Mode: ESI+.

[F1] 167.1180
103.0493 11%
120.0825 24% C8H10N+ (CH5NO lost)
121.0729 17%
122.0796 10%
124.0898 9%
136.0987 67%
137.1064 100% C8H13N2+ (CH2O lost)
138.1153 11%
149.1074 90% C9H13N2+ (H2O lost)
150.1010 9%
Interpretation: Likely formula C9H14N2O ([M+H]+, ion C9H15N2O+). Class: Diazines. Estimated probability 0.96. Eluted at 1.1 min.
Structure candidates for C9H14N2O [M+H]+, most likely first: 2-(3,5,6-trimethylpyrazin-2-yl)ethanol, Cc1nc(C)c(CCO)nc1C: 0.18; not listed: 0.82

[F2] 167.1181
110.0866 12%
120.0803 8% C8H10N+ (CH5NO lost)
121.0753 18% C7H9N2+ (C2H6O lost)
122.0856 39%
123.0907 100% C7H11N2+ (C2H4O lost)
124.0903 24%
139.0853 15%
149.1073 91% C9H13N2+ (H2O lost)
150.1098 14%
167.1215 17%
Interpretation: Likely formula C9H14N2O ([M+H]+, ion C9H15N2O+). Estimated probability 0.96. Eluted at 2.2 min.

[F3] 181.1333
135.0926 40% C8H11N2+ (C2H6O lost)
136.0972 35%
137.1063 25% C8H13N2+ (C2H4O lost)
147.0926 46% C9H11N2+ (CH6O lost)
148.1017 37%
149.1071 39% C9H13N2+ (CH4O lost)
151.1230 100% C9H15N2+ (CH2O lost)
152.1217 20%
163.1230 66% C10H15N2+ (H2O lost)
181.1331 43% precursor
Interpretation: Likely formula C10H16N2O ([M+H]+, ion C10H17N2O+). Estimated probability 0.90. Eluted at 2.4 min.

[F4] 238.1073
103.0551 13% C8H7+ (C4H9NO4 lost)
105.0706 19% C8H9+ (C4H7NO4 lost)
119.0728 5%
120.0816 100% C8H10N+ (C4H6O4 lost)
121.0834 12%
128.0642 5%
137.1076 5%
142.0728 5%
191.1555 5%
198.1286 5%
Interpretation: Likely formula C12H15NO4 ([M+H]+, ion C12H16NO4+). Class: Carboxylic acids and derivatives. Estimated probability 0.96. Eluted at 3.0 min.
Structure candidates for C12H15NO4 [M+H]+, most likely first: N-lactoyl-phenylalanine, CC(O)C(=O)NC(Cc1ccccc1)C(=O)O: 0.10; not listed: 0.90

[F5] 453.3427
114.0927 60% C6H12NO+
209.1645 83% C12H21N2O+
226.1918 39% C12H24N3O+
227.1780 18%
228.1580 35%
322.2487 79% C18H32N3O2+ (C6H13NO2 lost)
323.2490 18% C22H31N2+ (C2H14N2O4 lost)
435.3304 88% C24H43N4O3+ (H2O lost)
436.3357 23%
453.3427 100% precursor
Interpretation: Composition C24H45N4O4+; not identified further. Class: Lactams. Estimated probability 0.99. Eluted at 3.1 min.

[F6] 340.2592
96.0824 6% C6H10N+
113.1062 5% C6H13N2+
114.0920 100% C6H12NO+
209.1648 32% C12H21N2O+ (C6H13NO2 lost)
226.1904 9% C12H24N3O+ (C6H10O2 lost)
227.1756 10% C12H23N2O2+ (C6H11NO lost)
228.1581 13% C12H22NO3+ (C6H12N2 lost)
322.2484 13% C18H32N3O2+ (H2O lost)
323.2365 6% C18H31N2O3+ (NH3 lost)
340.2593 10% precursor
Interpretation: Best ion formula, uncertain: C18H34N3O3+. Estimated probability 0.89. Eluted at 3.5 min.

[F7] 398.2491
161.0619 23%
291.1934 17% C16H28NaO3+ (C3H9NO3 lost)
291.2427 100%
292.2482 37%
309.2500 45%
334.2839 30%
378.2780 23%
380.2404 24% C19H35NNaO5+ (H2O lost)
396.2855 37%
398.2512 70% precursor
Interpretation: Likely formula C19H37NO6 ([M+Na]+, ion C19H37NNaO6+). This ion alone may not settle the call. Estimated probability 0.92. Eluted at 3.9 min.

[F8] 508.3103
102.0551 21% C4H8NO2+
120.0662 100% C4H10NO3+
121.0706 3%
121.1026 3%
191.1781 4%
209.1904 6% C14H25O+
283.2482 3%
310.2331 10%
328.2471 42% C18H34NO4+ (C6H12O6 lost)
329.2512 6%
Interpretation: Likely formula C24H45NO10 ([M+H]+, ion C24H46NO10+). Class: Fatty Acyls. Estimated probability 0.94. Eluted at 4.0 min.

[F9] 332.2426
102.0601 12%
106.0503 100% C3H8NO3+
107.0558 15%
108.0569 10%
109.1037 23%
149.1298 8%
191.1779 10%
192.0182 15%
198.0573 9%
209.1900 12% C14H25O+ (C3H9NO4 lost)
Interpretation: Composition C17H34NO5+; not identified further. Estimated probability 0.95. Eluted at 4.4 min.

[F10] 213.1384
128.0628 7%
129.0677 5%
135.0914 18% C8H11N2+ (C6H6 lost)
136.0962 4%
153.1011 4%
165.1011 3%
197.1086 11% C13H13N2+ (CH4 lost)
198.1132 9%
211.1221 4%
213.1388 100% precursor
Interpretation: Likely formula C14H16N2 ([M+H]+, ion C14H17N2+). Estimated probability 0.96. Eluted at 4.6 min.
Structure candidates for C14H16N2 [M+H]+, most likely first: 2-benzyl-3,5,6-trimethylpyrazine, Cc1nc(C)c(Cc2ccccc2)nc1C (in silico): 0.21; not listed: 0.79

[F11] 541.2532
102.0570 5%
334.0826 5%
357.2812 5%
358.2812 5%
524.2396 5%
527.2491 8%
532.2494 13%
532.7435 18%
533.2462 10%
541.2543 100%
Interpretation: No confident match or formula. Eluted at 4.6 min.

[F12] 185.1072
103.0544 12% C8H7+ (C4H6N2 lost)
104.0517 3%
115.0544 5% C9H7+ (C3H6N2 lost)
116.0496 4% C8H6N+ (C4H7N lost)
117.0706 5% C9H9+ (C3H4N2 lost)
143.0729 4%
144.0785 4%
159.0933 3% C10H11N2+ (C2H2 lost)
170.0833 4%
185.1072 100% precursor
Interpretation: Composition C12H13N2+; not identified further. Estimated probability 1.00. Eluted at 4.7 min.

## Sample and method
Species: Bacillus subtilis
Instrument: maXis
Genotype: morphotype T
Strain: EA-CB0015
Project: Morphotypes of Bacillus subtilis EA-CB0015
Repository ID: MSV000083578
